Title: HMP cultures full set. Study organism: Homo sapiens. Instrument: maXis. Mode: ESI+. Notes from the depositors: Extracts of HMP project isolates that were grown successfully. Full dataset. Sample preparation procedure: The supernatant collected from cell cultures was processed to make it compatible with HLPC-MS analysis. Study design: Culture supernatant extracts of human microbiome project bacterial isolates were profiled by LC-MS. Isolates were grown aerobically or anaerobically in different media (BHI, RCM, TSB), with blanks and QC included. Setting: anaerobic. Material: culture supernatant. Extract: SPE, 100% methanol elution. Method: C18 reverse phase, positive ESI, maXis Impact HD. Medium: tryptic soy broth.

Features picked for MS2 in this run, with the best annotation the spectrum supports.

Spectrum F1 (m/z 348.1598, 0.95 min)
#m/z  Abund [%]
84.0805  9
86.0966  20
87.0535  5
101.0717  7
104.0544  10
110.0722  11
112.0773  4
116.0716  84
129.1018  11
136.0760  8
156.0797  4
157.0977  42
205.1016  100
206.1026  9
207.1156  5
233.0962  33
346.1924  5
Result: Likely formula C14H25N3O5S ([M+H]+, ion C14H26N3O5S+). Class: Carboxylic acids and derivatives. Estimated probability 0.90.
Structure candidates for C14H25N3O5S [M+H]+, most likely first: 0.43 Thr-Met-Pro, CSCCC(NC(=O)C(N)C(C)O)C(=O)N1CCCC1C(=O)O | 0.57 not listed
Annotated peaks: m/z 84.0805 C5H10N+ | m/z 86.0966 C5H12N+ | m/z 101.0717 C4H9N2O+ | m/z 104.0544 C4H10NS+ | m/z 110.0722 C5H8N3+ | m/z 116.0716 C5H10NO2+ | m/z 129.1018 C6H13N2O+ | m/z 136.0760 C8H10NO+ | m/z 157.0977 C7H13N2O2+ | m/z 205.1016 C8H17N2O2S+ | m/z 207.1156 C8H19N2O2S+ | m/z 233.0962 C9H17N2O3S+

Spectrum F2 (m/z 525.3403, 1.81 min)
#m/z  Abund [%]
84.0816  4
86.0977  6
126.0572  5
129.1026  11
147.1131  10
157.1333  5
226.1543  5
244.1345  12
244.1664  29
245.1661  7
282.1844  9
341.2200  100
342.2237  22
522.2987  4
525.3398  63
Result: Likely formula C25H44N6O6 ([M+H]+, ion C25H45N6O6+). Class: Polypeptides. Estimated probability 0.94.
Structure candidates for C25H44N6O6 [M+H]+, most likely first: 0.15 CCC(C)C(NC(=O)C(C)N)C(=O)N1CCCC1C(=O)N1CCCC1C(=O)NC(CCCCN)C(=O)O (in silico) | 0.09 CC(C)CC(NC(=O)C(C)N)C(=O)N1CCCC1C(=O)N1CCCC1C(=O)NC(CCCCN)C(=O)O (in silico) | 0.76 not listed
Annotated peaks: m/z 84.0816 C5H10N+ | m/z 86.0977 C5H12N+ | m/z 129.1026 C6H13N2O+ | m/z 147.1131 C6H15N2O2+ | m/z 157.1333 C8H17N2O+ | m/z 244.1345 C15H18NO2+ | m/z 244.1664 C11H22N3O3+ | m/z 245.1661 C15H21N2O+ | m/z 341.2200 C16H29N4O4+ | m/z 525.3398 C25H45N6O6+ precursor

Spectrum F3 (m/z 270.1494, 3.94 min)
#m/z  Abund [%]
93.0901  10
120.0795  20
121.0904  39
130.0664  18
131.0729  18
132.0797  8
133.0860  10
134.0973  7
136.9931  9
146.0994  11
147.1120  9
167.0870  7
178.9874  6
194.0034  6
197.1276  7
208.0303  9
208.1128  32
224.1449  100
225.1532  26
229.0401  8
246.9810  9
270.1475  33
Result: Likely formula C17H19NO2 ([M+H]+, ion C17H20NO2+). Estimated probability 0.95.
Annotated peaks: m/z 130.0664 C9H8N+ | m/z 131.0729 C9H9N+• | m/z 134.0973 C9H12N+ | m/z 167.0870 C13H11+ | m/z 208.1128 C15H14N+ (C2H6O2 lost) | m/z 224.1449 C16H18N+ (CH2O2 lost) | m/z 225.1532 C16H19N+• | m/z 270.1475 C17H20NO2+ precursor

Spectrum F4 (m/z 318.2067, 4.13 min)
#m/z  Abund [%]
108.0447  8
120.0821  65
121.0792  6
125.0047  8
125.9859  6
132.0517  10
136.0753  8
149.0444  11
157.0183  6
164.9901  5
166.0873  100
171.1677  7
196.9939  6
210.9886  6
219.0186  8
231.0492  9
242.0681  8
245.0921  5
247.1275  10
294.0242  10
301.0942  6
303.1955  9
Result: Composition C19H28NO3+; not identified further. Class: Carboxylic acids and derivatives. Estimated probability 0.98.
Annotated peaks: m/z 108.0447 C6H6NO+ | m/z 136.0753 C8H10NO+ | m/z 166.0873 C9H12NO2+
